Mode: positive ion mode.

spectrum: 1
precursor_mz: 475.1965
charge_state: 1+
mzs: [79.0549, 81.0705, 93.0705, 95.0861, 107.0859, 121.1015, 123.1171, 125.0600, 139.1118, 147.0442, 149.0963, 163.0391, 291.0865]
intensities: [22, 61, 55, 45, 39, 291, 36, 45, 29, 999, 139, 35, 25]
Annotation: Ion formula C25H31O9+; adduct and structure open. Elutes at 5.0 min.
Annotated peaks: 81.0705: C6H9+ | 93.0705: C7H9+ | 95.0861: C7H11+ | 125.0600: C7H9O2+ | 147.0442: C9H7O2+

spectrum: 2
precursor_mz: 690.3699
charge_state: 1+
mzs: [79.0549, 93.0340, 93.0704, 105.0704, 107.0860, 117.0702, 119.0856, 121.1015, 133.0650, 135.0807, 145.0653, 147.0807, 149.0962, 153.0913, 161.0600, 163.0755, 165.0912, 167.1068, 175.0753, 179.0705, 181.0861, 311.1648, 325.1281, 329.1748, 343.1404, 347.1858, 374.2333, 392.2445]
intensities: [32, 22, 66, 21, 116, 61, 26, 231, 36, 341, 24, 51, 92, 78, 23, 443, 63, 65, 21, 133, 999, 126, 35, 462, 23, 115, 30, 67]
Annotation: Likely formula C33H52O14 ([M+NH4]+, ion C33H56NO14+). Elutes at 5.0 min.
Annotated peaks: 93.0704: C7H9+ | 107.0860: C8H11+ | 117.0702: C9H9+ | 153.0913: C9H13O2+ | 179.0705: C10H11O3+ | 181.0861: C10H13O3+ | 311.1648: C20H23O3+ | 329.1748: C20H25O4+ | 347.1858: C20H27O5+ | 392.2445: C22H34NO5+

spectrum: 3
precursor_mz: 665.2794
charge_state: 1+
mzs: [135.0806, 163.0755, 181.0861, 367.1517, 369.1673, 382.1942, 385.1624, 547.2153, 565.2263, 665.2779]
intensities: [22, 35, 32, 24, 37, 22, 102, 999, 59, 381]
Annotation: Likely formula C31H46O14 ([M+Na]+, ion C31H46NaO14+). Class: Prenol lipids. Elutes at 5.1 min.
Annotated peaks: 385.1624: C20H26NaO6+ | 665.2779: C31H46NaO14+ (precursor)

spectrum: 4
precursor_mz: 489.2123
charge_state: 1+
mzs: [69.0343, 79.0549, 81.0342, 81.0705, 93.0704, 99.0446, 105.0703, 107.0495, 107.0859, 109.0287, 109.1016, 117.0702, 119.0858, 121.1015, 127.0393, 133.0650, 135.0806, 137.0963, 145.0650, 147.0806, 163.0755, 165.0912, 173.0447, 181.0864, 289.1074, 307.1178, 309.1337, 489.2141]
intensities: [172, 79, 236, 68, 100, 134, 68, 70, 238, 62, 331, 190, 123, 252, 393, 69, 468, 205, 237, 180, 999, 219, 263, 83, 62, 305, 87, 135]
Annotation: Best ion formula, uncertain: C26H33O9+. Elutes at 5.1 min.
Annotated peaks: 69.0343: C4H5O+ | 79.0549: C6H7+ | 81.0342: C5H5O+ | 81.0705: C6H9+ | 93.0704: C7H9+ | 99.0446: C5H7O2+ | 105.0703: C8H9+ | 107.0495: C7H7O+ | 107.0859: C8H11+ | 109.0287: C6H5O2+ | 109.1016: C8H13+ | 117.0702: C9H9+ | 119.0858: C9H11+ | 127.0393: C6H7O3+ | 133.0650: C9H9O+ | 137.0963: C9H13O+ | 145.0650: C10H9O+ | 173.0447: C7H9O5+ | 181.0864: C10H13O3+ | 289.1074: C16H17O5+ | 307.1178: C16H19O6+ | 309.1337: C16H21O6+ | 489.2141: C26H33O9+ (precursor)

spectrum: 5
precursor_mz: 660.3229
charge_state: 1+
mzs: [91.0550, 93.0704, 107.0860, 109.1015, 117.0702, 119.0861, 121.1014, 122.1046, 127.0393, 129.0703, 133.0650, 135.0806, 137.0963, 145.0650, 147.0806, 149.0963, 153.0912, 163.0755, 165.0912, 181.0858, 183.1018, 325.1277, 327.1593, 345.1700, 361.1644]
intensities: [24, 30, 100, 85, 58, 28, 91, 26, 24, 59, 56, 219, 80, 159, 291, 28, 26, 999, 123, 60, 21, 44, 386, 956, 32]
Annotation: Likely formula C31H46O14 ([M+NH4]+, ion C31H50NO14+). Elutes at 5.1 min.
Annotated peaks: 107.0860: C8H11+ | 109.1015: C8H13+ | 117.0702: C9H9+ | 129.0703: C10H9+ | 133.0650: C9H9O+ | 137.0963: C9H13O+ | 145.0650: C10H9O+ | 181.0858: C10H13O3+ | 325.1277: C16H21O7+ | 327.1593: C20H23O4+ | 345.1700: C20H25O5+

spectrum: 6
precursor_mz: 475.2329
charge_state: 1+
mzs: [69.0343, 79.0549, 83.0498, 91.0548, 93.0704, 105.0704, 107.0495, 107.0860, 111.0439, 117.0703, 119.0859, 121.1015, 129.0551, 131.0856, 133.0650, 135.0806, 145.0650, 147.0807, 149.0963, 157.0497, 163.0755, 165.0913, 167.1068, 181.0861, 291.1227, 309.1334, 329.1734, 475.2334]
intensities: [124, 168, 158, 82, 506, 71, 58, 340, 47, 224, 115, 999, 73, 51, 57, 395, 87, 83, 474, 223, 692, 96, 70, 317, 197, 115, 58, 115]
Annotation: Ion formula C26H35O8+; adduct and structure open. Elutes at 5.2 min.
Annotated peaks: 69.0343: C4H5O+ | 79.0549: C6H7+ | 83.0498: C5H7O+ | 91.0548: C7H7+ | 93.0704: C7H9+ | 105.0704: C8H9+ | 107.0495: C7H7O+ | 107.0860: C8H11+ | 111.0439: C6H7O2+ | 117.0703: C9H9+ | 119.0859: C9H11+ | 129.0551: C6H9O3+ | 131.0856: C10H11+ | 133.0650: C9H9O+ | 145.0650: C10H9O+ | 157.0497: C7H9O4+ | 181.0861: C10H13O3+ | 291.1227: C16H19O5+ | 309.1334: C16H21O6+ | 329.1734: C20H25O4+ | 475.2334: C26H35O8+ (precursor)

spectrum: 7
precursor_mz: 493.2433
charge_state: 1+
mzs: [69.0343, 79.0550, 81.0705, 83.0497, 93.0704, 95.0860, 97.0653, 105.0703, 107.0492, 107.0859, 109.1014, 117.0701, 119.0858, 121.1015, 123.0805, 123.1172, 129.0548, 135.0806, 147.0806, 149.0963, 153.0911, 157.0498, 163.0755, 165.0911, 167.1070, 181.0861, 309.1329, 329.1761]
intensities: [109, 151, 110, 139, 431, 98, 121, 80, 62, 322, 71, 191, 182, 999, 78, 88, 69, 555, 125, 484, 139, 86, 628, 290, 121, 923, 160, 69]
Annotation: Ion formula C26H37O9+; adduct and structure open. Elutes at 5.2 min.
Annotated peaks: 69.0343: C4H5O+ | 79.0550: C6H7+ | 81.0705: C6H9+ | 83.0497: C5H7O+ | 93.0704: C7H9+ | 95.0860: C7H11+ | 97.0653: C6H9O+ | 105.0703: C8H9+ | 107.0492: C7H7O+ | 107.0859: C8H11+ | 109.1014: C8H13+ | 117.0701: C9H9+ | 119.0858: C9H11+ | 123.0805: C8H11O+ | 123.1172: C9H15+ | 129.0548: C6H9O3+ | 153.0911: C9H13O2+ | 157.0498: C7H9O4+ | 181.0861: C10H13O3+ | 309.1329: C16H21O6+ | 329.1761: C20H25O4+

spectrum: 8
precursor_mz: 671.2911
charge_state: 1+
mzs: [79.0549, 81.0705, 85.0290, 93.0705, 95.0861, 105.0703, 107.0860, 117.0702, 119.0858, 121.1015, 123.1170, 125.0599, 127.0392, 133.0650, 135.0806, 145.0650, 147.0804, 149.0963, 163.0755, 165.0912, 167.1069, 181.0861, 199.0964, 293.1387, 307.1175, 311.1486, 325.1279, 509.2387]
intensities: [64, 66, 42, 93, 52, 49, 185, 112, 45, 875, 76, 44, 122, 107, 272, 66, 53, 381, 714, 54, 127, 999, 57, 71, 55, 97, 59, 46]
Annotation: Ion formula C32H47O15+; adduct and structure open. Elutes at 5.2 min.
Annotated peaks: 79.0549: C6H7+ | 81.0705: C6H9+ | 85.0290: C4H5O2+ | 93.0705: C7H9+ | 95.0861: C7H11+ | 105.0703: C8H9+ | 107.0860: C8H11+ | 117.0702: C9H9+ | 119.0858: C9H11+ | 123.1170: C9H15+ | 125.0599: C7H9O2+ | 127.0392: C6H7O3+ | 133.0650: C9H9O+ | 145.0650: C10H9O+ | 181.0861: C10H13O3+ | 199.0964: C10H15O4+ | 293.1387: C16H21O5+ | 307.1175: C16H19O6+ | 311.1486: C16H23O6+ | 325.1279: C16H21O7+ | 509.2387: C26H37O10+

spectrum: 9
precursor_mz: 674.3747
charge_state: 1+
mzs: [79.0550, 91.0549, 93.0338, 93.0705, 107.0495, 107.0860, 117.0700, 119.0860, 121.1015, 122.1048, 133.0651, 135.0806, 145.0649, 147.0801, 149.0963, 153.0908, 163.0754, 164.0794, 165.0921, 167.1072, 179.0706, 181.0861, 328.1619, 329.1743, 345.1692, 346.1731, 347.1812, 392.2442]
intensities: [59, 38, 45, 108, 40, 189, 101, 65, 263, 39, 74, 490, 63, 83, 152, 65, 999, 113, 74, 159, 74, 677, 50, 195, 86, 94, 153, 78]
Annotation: Likely formula C33H52O13 ([M+NH4]+, ion C33H56NO13+). Elutes at 5.2 min.
Annotated peaks: 79.0550: C6H7+ | 93.0338: C6H5O+ | 93.0705: C7H9+ | 107.0860: C8H11+ | 117.0700: C9H9+ | 119.0860: C9H11+ | 133.0651: C9H9O+ | 145.0649: C10H9O+ | 153.0908: C9H13O2+ | 179.0706: C10H11O3+ | 181.0861: C10H13O3+ | 328.1619: C12H26NO9+ | 329.1743: C20H25O4+ | 345.1692: C20H25O5+ | 347.1812: C27H23+ | 392.2442: C22H34NO5+

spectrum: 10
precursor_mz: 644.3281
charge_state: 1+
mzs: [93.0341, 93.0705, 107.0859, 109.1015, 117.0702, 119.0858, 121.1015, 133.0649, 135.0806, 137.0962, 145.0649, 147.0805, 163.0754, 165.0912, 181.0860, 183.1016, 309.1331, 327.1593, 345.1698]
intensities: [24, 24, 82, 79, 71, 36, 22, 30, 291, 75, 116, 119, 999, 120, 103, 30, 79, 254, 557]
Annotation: Likely formula C31H46O13 ([M+NH4]+, ion C31H50NO13+). Elutes at 5.2 min.
Annotated peaks: 107.0859: C8H11+ | 109.1015: C8H13+ | 117.0702: C9H9+ | 137.0962: C9H13O+ | 145.0649: C10H9O+ | 181.0860: C10H13O3+ | 309.1331: C16H21O6+ | 327.1593: C20H23O4+ | 345.1698: C20H25O5+

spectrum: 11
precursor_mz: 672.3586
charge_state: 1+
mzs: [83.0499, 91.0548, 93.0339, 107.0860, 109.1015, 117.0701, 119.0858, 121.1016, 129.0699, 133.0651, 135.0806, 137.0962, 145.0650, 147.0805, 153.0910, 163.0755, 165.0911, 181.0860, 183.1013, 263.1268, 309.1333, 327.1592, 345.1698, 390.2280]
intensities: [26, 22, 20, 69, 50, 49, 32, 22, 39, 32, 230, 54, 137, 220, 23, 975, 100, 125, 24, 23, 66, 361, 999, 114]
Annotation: Likely formula C33H50O13 ([M+NH4]+, ion C33H54NO13+). Elutes at 5.2 min.
Annotated peaks: 107.0860: C8H11+ | 109.1015: C8H13+ | 117.0701: C9H9+ | 137.0962: C9H13O+ | 145.0650: C10H9O+ | 181.0860: C10H13O3+ | 309.1333: C16H21O6+ | 327.1592: C20H23O4+ | 345.1698: C20H25O5+ | 390.2280: C22H32NO5+

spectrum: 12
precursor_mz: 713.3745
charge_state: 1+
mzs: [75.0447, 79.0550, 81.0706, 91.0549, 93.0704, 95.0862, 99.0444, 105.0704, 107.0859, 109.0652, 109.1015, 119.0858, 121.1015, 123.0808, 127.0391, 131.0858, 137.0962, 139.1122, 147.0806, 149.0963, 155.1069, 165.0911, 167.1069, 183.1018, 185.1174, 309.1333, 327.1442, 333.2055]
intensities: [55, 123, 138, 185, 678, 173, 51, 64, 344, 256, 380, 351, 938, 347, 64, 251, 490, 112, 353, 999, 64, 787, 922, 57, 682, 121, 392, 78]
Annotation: Ion formula C36H57O14+; adduct and structure open. Elutes at 5.2 min.
Annotated peaks: 75.0447: C3H7O2+ | 79.0550: C6H7+ | 81.0706: C6H9+ | 91.0549: C7H7+ | 93.0704: C7H9+ | 95.0862: C7H11+ | 99.0444: C5H7O2+ | 105.0704: C8H9+ | 107.0859: C8H11+ | 109.0652: C7H9O+ | 109.1015: C8H13+ | 119.0858: C9H11+ | 123.0808: C8H11O+ | 127.0391: C6H7O3+ | 131.0858: C10H11+ | 137.0962: C9H13O+ | 139.1122: C9H15O+ | 155.1069: C9H15O2+ | 183.1018: C10H15O3+ | 185.1174: C10H17O3+ | 309.1333: C16H21O6+ | 327.1442: C16H23O7+ | 333.2055: C20H29O4+

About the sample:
Organism or sample type: Penstemon hirsutus
Mass spectrometer: Orbitrap Fusion
Run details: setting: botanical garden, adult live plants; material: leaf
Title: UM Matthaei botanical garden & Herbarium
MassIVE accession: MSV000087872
